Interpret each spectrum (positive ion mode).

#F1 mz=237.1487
81.0701(14)[C6H9+] 91.0543(12)[C7H7+] 93.0699(15)[C7H9+] 95.0492(10)[C6H7O+] 95.0856(10)[C7H11+] 99.0441(9)[C5H7O2+] 105.0700(14)[C8H9+] 107.0856(16)[C8H11+]
109.0649(14)[C7H9O+] 109.1013(10)[C8H13+] 119.0855(13)[C9H11+] 121.0648(19)[C8H9O+] 121.1012(12) 123.0805(10) 131.0855(14)[C10H11+] 133.1012(14)
135.0804(16) 139.0753(9)[C8H11O2+] 145.1012(15) 149.0962(11)[C10H13O+] 159.1169(29)[C12H15+] 161.0962(11)[C11H13O+] 163.0754(13)[C10H11O2+] 163.1118(19)[C11H15O+]
173.1326(13)[C13H17+] 177.0910(14)[C11H13O2+] 177.1274(22)[C12H17O+] 179.1066(17)[C11H15O2+] 181.0859(17)[C10H13O3+] 191.1066(16)[C12H15O2+] 191.1431(12)[C13H19O+] 201.1275(9)[C14H17O+]
219.1022(14) 219.1380(28)[C14H19O2+] 219.1937(20) 237.1484(100)[precursor]
What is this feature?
Likely formula C14H20O3 ([M+H]+, ion C14H21O3+). Eluted at 6.9 min.

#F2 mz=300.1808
81.0701(4) 93.0700(4) 95.0492(5)[C6H7O+] 95.0855(4)[C7H11+] 99.0441(4) 107.0856(11)[C8H11+] 109.0648(3) 109.1012(5)[C8H13+]
111.0441(4) 111.0805(6)[C7H11O+] 113.0597(10)[C6H9O2+] 119.0856(4)[C9H11+] 121.1013(3) 123.0805(8) 125.0962(8)[C8H13O+] 129.0546(4)[C6H9O3+]
137.0961(4) 139.0389(3) 153.0911(7)[C9H13O2+] 159.1169(4)[C12H15+] 163.1119(5)[C11H15O+] 165.0911(5)[C10H13O2+] 177.1273(5)[C12H17O+] 179.1066(4)
181.0860(23)[C10H13O3+] 181.1220(11)[C11H17O2+] 195.1379(4) 205.1224(10)[C13H17O2+] 207.1017(9)[C12H15O3+] 219.1382(8)[C14H19O2+] 223.1330(37)[C13H19O3+] 225.1122(19)[C12H17O4+]
237.1483(4) 247.1331(11)[C15H19O3+] 265.1436(55)[C15H21O4+] 283.1541(100)[C15H23O5+]
Identity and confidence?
Likely formula C15H22O5 ([M+NH4]+, ion C15H26NO5+). Eluted at 6.9 min.

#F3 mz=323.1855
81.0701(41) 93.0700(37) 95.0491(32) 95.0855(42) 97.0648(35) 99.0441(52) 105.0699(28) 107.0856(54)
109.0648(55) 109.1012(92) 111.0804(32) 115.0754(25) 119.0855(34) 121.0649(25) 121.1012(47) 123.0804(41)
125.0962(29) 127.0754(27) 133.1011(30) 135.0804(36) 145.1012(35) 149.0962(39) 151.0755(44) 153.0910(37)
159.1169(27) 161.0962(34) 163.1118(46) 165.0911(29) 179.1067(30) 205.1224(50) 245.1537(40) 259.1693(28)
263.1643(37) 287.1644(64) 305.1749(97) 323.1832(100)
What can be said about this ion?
Not annotated. Eluted at 7.0 min.

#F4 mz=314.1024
81.0700(4) 91.0542(4) 95.0491(3) 95.0855(4) 99.0441(3) 107.0856(4)[C8H11+] 109.0648(3) 109.1012(4)
115.0542(73)[C9H7+] 121.1012(3) 133.0648(12)[C9H9O+] 136.0393(100)[C7H6NO2+] 139.0753(4)[C8H11O2+] 141.0908(4) 153.0910(13) 164.0343(3)
179.0854(5)[C14H11+] 182.0964(4) 190.0497(11)[C10H8NO3+] 194.0964(6)[C14H12N+] 196.1121(4) 214.1802(5) 215.1430(4) 219.1379(3)
222.0914(11)[C15H12NO+] 224.1068(4) 233.1536(7) 240.1019(7)[C15H14NO2+] 243.1380(4) 250.0862(21)[C16H12NO2+] 251.1642(3) 261.1486(12)
268.0968(44)[C16H14NO3+] 279.1230(4) 279.1588(15) 297.1695(8)
Identity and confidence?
Likely formula C17H15NO5 ([M+H]+, ion C17H16NO5+). Likely class: Benzene and substituted derivatives. Eluted at 6.9 min.

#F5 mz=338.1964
81.0700(3)[C6H9+] 83.0493(3)[C5H7O+] 95.0855(3)[C7H11+] 97.0647(3)[C6H9O+] 99.0441(8)[C5H7O2+] 107.0856(5)[C8H11+] 109.0648(4)[C7H9O+] 109.1012(7)[C8H13+]
110.1045(3) 117.0547(4)[C5H9O3+] 119.0855(3)[C9H11+] 133.1012(3) 135.0803(3) 145.1011(4) 157.1013(5)[C12H13+] 161.0959(3)[C11H13O+]
173.0961(4)[C12H13O+] 175.1118(11)[C12H15O+] 197.1322(3)[C15H17+] 203.1066(13)[C13H15O2+] 204.1384(62)[C13H18NO+] 215.1431(8)[C15H19O+] 216.1384(25)[C14H18NO+] 241.1590(5)[C17H21O+]
243.1381(3)[C16H19O2+] 245.1174(3)[C15H17O3+] 246.1489(4)[C15H20NO2+] 257.1535(4)[C17H21O2+] 266.1540(4)[C18H20NO+] 275.1643(4)[C17H23O3+] 285.1486(5)[C18H21O3+] 303.1595(11)[C18H23O4+]
320.1866(16)[C18H26NO4+] 320.2297(7) 321.1702(9)[C18H25O5+] 338.1970(100)[precursor]
Identity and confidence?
The ion is C18H28NO5+. Eluted at 6.9 min.

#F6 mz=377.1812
81.0701(16)[C6H9+] 83.0493(100)[C5H7O+] 87.0442(86)[C4H7O2+] 93.0699(16)[C7H9+] 95.0492(13)[C6H7O+] 95.0855(16)[C7H11+] 97.0649(9)[C6H9O+] 99.0441(10)[C5H7O2+]
101.0597(48)[C5H9O2+] 105.0546(23)[C4H9O3+] 105.0698(11)[C8H9+] 107.0855(17)[C8H11+] 109.0648(17)[C7H9O+] 109.1012(15)[C8H13+] 119.0854(13)[C9H11+] 121.0647(9)[C8H9O+]
121.1012(14) 123.0803(11) 125.0961(10)[C8H13O+] 131.0853(10)[C10H11+] 133.1011(14) 135.0804(15) 145.1011(13) 149.0961(12)[C10H13O+]
151.0754(12)[C9H11O2+] 155.0704(37)[C8H11O3+] 157.1010(10)[C12H13+] 159.1167(10)[C12H15+] 161.0960(12)[C11H13O+] 169.0864(21)[C9H13O3+] 173.0810(25)[C8H13O4+] 175.1118(9)[C12H15O+]
191.0914(16)[C8H15O5+] 313.1806(10) 341.1753(9) 359.1866(18)
Annotation?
Likely formula C17H28O9 ([M+H]+, ion C17H29O9+). Eluted at 6.9 min.

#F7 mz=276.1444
87.0442(24)[C4H7O2+] 155.0703(100)[C8H11O3+] 173.0810(21)[C8H13O4+] 241.1071(10)[C12H17O5+] 259.1178(48)[C12H19O6+] 276.1444(12)[precursor]
Best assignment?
The ion is C12H22NO6+. Eluted at 6.9 min.

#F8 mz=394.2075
83.0493(78)[C5H7O+] 87.0442(80)[C4H7O2+] 101.0598(100)[C5H9O2+] 105.0547(23)[C4H9O3+] 119.0703(3) 155.0703(47)[C8H11O3+] 169.0860(39)[C9H13O3+] 173.0809(27)[C8H13O4+]
187.0965(38)[C9H15O4+] 191.0914(9)[C8H15O5+] 205.1071(20)[C9H17O5+] 255.1224(5) 259.1171(3) 273.1334(19)[C13H21O6+] 291.1438(11)[C13H23O7+]
What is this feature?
Likely formula C17H28O9 ([M+NH4]+, ion C17H32NO9+). Likely class: Carboxylic acids and derivatives. Eluted at 6.9 min.
Chance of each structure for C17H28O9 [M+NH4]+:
CCC(O)CC(=O)OC(C)CC(=O)OC(C)CC(=O)OC(C)CC(=O)O (in silico), p=9%
COC(=O)CC(C)OC(=O)CC(C)OC(=O)CC(C)OC(=O)CC(C)O (in silico), p=3%
other, p=88%

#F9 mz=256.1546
83.0493(5)[C5H7O+] 91.0543(8)[C7H7+] 93.0699(4) 95.0492(7)[C6H7O+] 95.0856(5)[C7H11+] 105.0699(5)[C8H9+] 107.0856(5)[C8H11+] 109.1012(7)[C8H13+]
119.0856(10)[C9H11+] 121.0648(27)[C8H9O+] 133.1012(8) 137.0961(24)[C9H13O+] 161.0961(6)[C11H13O+] 179.1067(100)[C11H15O2+] 221.1176(3)
Identity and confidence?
The ion is C13H22NO4+. Eluted at 7.0 min.

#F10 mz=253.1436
81.0700(11)[C6H9+] 83.0857(10)[C6H11+] 93.0699(12)[C7H9+] 95.0855(15)[C7H11+] 99.0441(11)[C5H7O2+] 105.0699(12)[C8H9+] 107.0855(22)[C8H11+] 109.0284(17)[C6H5O2+]
109.0648(10)[C7H9O+] 109.1012(14)[C8H13+] 119.0856(16)[C9H11+] 121.0648(9)[C8H9O+] 121.1012(11) 123.0440(84)[C7H7O2+] 123.0804(14) 125.0961(8)[C8H13O+]
133.1012(14) 135.0803(11) 137.0597(29)[C8H9O2+] 147.0804(19)[C10H11O+] 147.1168(12)[C11H15+] 149.0961(10)[C10H13O+] 151.0754(100)[C9H11O2+] 161.0962(10)[C11H13O+]
161.1325(31)[C12H17+] 171.1168(14)[C13H15+] 175.1118(15)[C12H15O+] 177.0911(11)[C11H13O2+] 189.1274(33)[C13H17O+] 193.0860(13)[C11H13O3+] 193.1223(99)[C12H17O2+] 199.1117(8)[C14H15O+]
207.1380(20)[C13H19O2+] 217.1225(19)[C14H17O2+] 235.1329(62)[C14H19O3+] 253.1432(61)[precursor]
Identity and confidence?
Likely formula C14H20O4 ([M+H]+, ion C14H21O4+). Eluted at 6.9 min.

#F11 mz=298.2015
83.0493(9)[C5H7O+] 83.0857(9)[C6H11+] 95.0855(11)[C7H11+] 97.0648(9)[C6H9O+] 99.0441(13)[C5H7O2+] 105.0699(10)[C8H9+] 107.0855(13)[C8H11+] 109.0648(11)[C7H9O+]
109.1012(10)[C8H13+] 113.0597(9)[C6H9O2+] 119.0856(17)[C9H11+] 121.1011(14) 133.1011(17) 135.0803(13) 137.0961(11)[C9H13O+] 145.1011(13)
147.0805(11)[C10H11O+] 155.1066(18)[C9H15O2+] 159.1170(9)[C12H15+] 161.0961(20)[C11H13O+] 163.0753(9)[C10H11O2+] 175.1481(20)[C13H19+] 179.1066(13)[C11H15O2+] 181.0859(11)[C10H13O3+]
185.1324(16)[C14H17+] 193.1586(9)[C13H21O+] 199.1480(10)[C15H19+] 203.1431(13)[C14H19O+] 205.1224(16)[C13H17O2+] 207.1016(67) 217.1585(11)[C15H21O+] 221.1176(13)[C13H17O3+]
245.1538(33)[C16H21O2+] 263.1287(13) 263.1641(100)[C16H23O3+] 281.1745(50)[C16H25O4+]
Annotation?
Likely formula C16H24O4 ([M+NH4]+, ion C16H28NO4+). Eluted at 7.0 min.

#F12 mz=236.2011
91.0543(40)[C7H7+] 97.1012(4)[C7H13+] 105.0699(11)[C8H9+] 117.0699(15)[C9H9+] 120.0808(20)[C8H10N+] 131.0856(12) 145.1012(6) 176.1061(5)
201.0910(7) 218.1905(100)[C15H24N+] 236.2008(39)[precursor]
Annotation?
Likely formula C15H25NO ([M+H]+, ion C15H26NO+). Likely class: Benzene and substituted derivatives. Eluted at 7.0 min.
Chance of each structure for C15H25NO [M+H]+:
2-amino-1-phenylnonan-3-ol, CCCCCCC(O)C(N)Cc1ccccc1, p=23%
2-amino-7-methyl-1-phenyloctan-3-ol, CC(C)CCCC(O)C(N)Cc1ccccc1, p=4%
other, p=73%

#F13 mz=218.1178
119.0491(2) 144.0444(15)[C9H6NO+] 147.0440(2) 147.0804(5)[C10H11O+] 162.0550(24)[C9H8NO2+] 186.0549(2) 190.0862(59)[C11H12NO2+] 218.1177(100)[precursor]
Annotation?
Likely formula C13H15NO2 ([M+H]+, ion C13H16NO2+). Eluted at 7.0 min.
Chance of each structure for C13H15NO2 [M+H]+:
2,4-diethoxyquinoline, CCOc1cc(OCC)c2ccccc2n1, p=22%
other, p=78%

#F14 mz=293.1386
81.0700(6)[C6H9+] 93.0699(7)[C7H9+] 95.0855(6)[C7H11+] 99.0441(6)[C5H7O2+] 105.0699(6)[C8H9+] 107.0855(9)[C8H11+] 109.0648(7)[C7H9O+] 109.1012(7)[C8H13+]
119.0856(7)[C9H11+] 121.1012(6) 123.0805(6) 133.1012(7) 135.0804(7) 145.1012(7) 149.0962(6)[C10H13O+] 159.1170(7)[C12H15+]
161.0961(7)[C11H13O+] 175.0754(7)[C11H11O2+] 187.0753(5)[C12H11O2+] 187.1116(7)[C13H15O+] 201.1272(6)[C14H17O+] 203.0701(9)[C12H11O3+] 205.0859(14)[C12H13O3+] 215.0703(17)[C13H11O3+]
215.1057(5)[C14H15O2+] 219.0654(6)[C12H11O4+] 221.0810(88)[C12H13O4+] 229.1227(11)[C15H17O2+] 231.1380(8)[C15H19O2+] 233.0810(63)[C13H13O4+] 233.1147(6) 247.1325(10)[C15H19O3+]
257.1172(29)[C16H17O3+] 275.1280(100)[C16H19O4+] 275.1628(11) 293.1380(31)[precursor]
Best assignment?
Likely formula C16H20O5 ([M+H]+, ion C16H21O5+). Eluted at 6.8 min.

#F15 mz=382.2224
81.0701(28)[C6H9+] 93.0700(34)[C7H9+] 95.0492(38)[C6H7O+] 95.0856(58)[C7H11+] 97.0649(31)[C6H9O+] 99.0441(46)[C5H7O2+] 105.0699(28)[C8H9+] 107.0856(49)[C8H11+]
109.0649(52)[C7H9O+] 109.1012(42)[C8H13+] 119.0856(33)[C9H11+] 121.1012(48) 123.0804(55) 125.0597(33)[C7H9O2+] 133.1011(35) 135.0804(39)
145.1012(38) 149.0962(30)[C10H13O+] 151.0754(100)[C9H11O2+] 161.0961(36)[C11H13O+] 163.1118(30)[C11H15O+] 173.0962(37)[C12H13O+] 179.1066(33)[C11H15O2+] 191.1066(37)[C12H15O2+]
283.1694(37)[C19H23O2+] 287.1644(31)[C18H23O3+] 301.1436(29)[C18H21O4+] 301.1800(51)[C19H25O3+] 311.1644(34)[C20H23O3+] 319.1543(44)[C18H23O5+] 329.1378(30) 329.1751(78)[C20H25O4+]
347.1486(71) 347.1861(95)[C20H27O5+] 365.1595(100) 365.1971(40)[C20H29O6+]
Identity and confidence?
Likely formula C20H28O6 ([M+NH4]+, ion C20H32NO6+). Eluted at 6.9 min.

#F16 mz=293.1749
81.0700(22)[C6H9+] 91.0543(37)[C7H7+] 92.0576(19) 93.0699(38)[C7H9+] 95.0492(22)[C6H7O+] 95.0856(26)[C7H11+] 99.0441(18)[C5H7O2+] 105.0699(26)[C8H9+]
107.0855(33)[C8H11+] 109.0648(51)[C7H9O+] 109.1012(30)[C8H13+] 111.0804(19)[C7H11O+] 119.0855(28)[C9H11+] 121.1012(23) 123.0804(19) 131.0856(23)[C10H11+]
133.1011(22) 135.0804(37) 137.0961(20)[C9H13O+] 145.1012(29) 147.1168(18)[C11H15+] 149.0962(20)[C10H13O+] 157.1012(25)[C12H13+] 158.1046(25)
159.1169(25)[C12H15+] 171.1169(23)[C13H15+] 175.1118(20)[C12H15O+] 176.1152(17) 177.0911(16)[C11H13O2+] 187.1118(17)[C13H15O+] 192.1382(17) 193.1415(46)
229.1587(17)[C16H21O+] 275.1643(29)[C17H23O3+] 275.2007(16) 293.1744(100)[precursor]
Best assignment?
The ion is C17H25O4+. Eluted at 7.0 min.

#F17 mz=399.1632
81.0701(10)[C6H9+] 83.0493(4)[C5H7O+] 85.0649(5)[C5H9O+] 93.0699(8)[C7H9+] 95.0492(6)[C6H7O+] 95.0856(15)[C7H11+] 99.0441(8)[C5H7O2+] 105.0699(5)[C8H9+]
107.0856(11)[C8H11+] 109.0649(7)[C7H9O+] 109.1013(13)[C8H13+] 119.0857(8)[C9H11+] 121.1013(10) 123.0805(6) 123.1169(7)[C9H15+] 133.1010(7)
135.0805(5) 135.1168(7)[C10H15+] 145.1014(6) 147.1171(7)[C11H15+] 149.0962(5)[C10H13O+] 149.1325(7)[C11H17+] 157.1017(4)[C12H13+] 159.1169(5)[C12H15+]
161.1326(6)[C12H17+] 163.1119(5)[C11H15O+] 163.1481(6)[C12H19+] 195.0631(11)[C8H12NaO4+] 209.0786(12)[C9H14NaO4+] 213.0731(6)[C8H14NaO5+] 227.0891(26)[C9H16NaO5+] 286.2019(5)
295.1151(30)[C13H20NaO6+] 313.1258(22)[C13H22NaO7+] 364.1830(5) 399.1629(100)[precursor]
Which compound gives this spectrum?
Likely formula C17H28O9 ([M+Na]+, ion C17H28NaO9+). Likely class: Carboxylic acids and derivatives. Eluted at 6.9 min.
Chance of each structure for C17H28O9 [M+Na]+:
COC(=O)CC(C)OC(=O)CC(C)OC(=O)CC(C)OC(=O)CC(C)O (in silico), p=10%
other, p=90%

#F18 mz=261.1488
95.0491(14)[C6H7O+] 95.0855(5)[C7H11+] 109.1012(55)[C8H13+] 119.0856(6)[C9H11+] 123.0440(100)[C7H7O2+] 125.0597(6)[C7H9O2+] 137.0961(22)[C9H13O+] 159.0804(3)
201.1274(3) 203.1066(4) 205.0860(55)[C12H13O3+] 215.1428(3) 219.1379(4) 243.1376(5)[C16H19O2+] 261.1485(19)[precursor]
Best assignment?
The ion is C16H21O3+. Eluted at 6.8 min.

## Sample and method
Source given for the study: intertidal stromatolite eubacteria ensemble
MS platform: Q Exactive
Preparation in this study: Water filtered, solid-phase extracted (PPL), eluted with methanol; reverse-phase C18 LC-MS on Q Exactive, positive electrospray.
Setting: stromatolite barrage pool
Method: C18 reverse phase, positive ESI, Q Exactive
Site: S7
Material: pool water (dissolved organic matter)
Data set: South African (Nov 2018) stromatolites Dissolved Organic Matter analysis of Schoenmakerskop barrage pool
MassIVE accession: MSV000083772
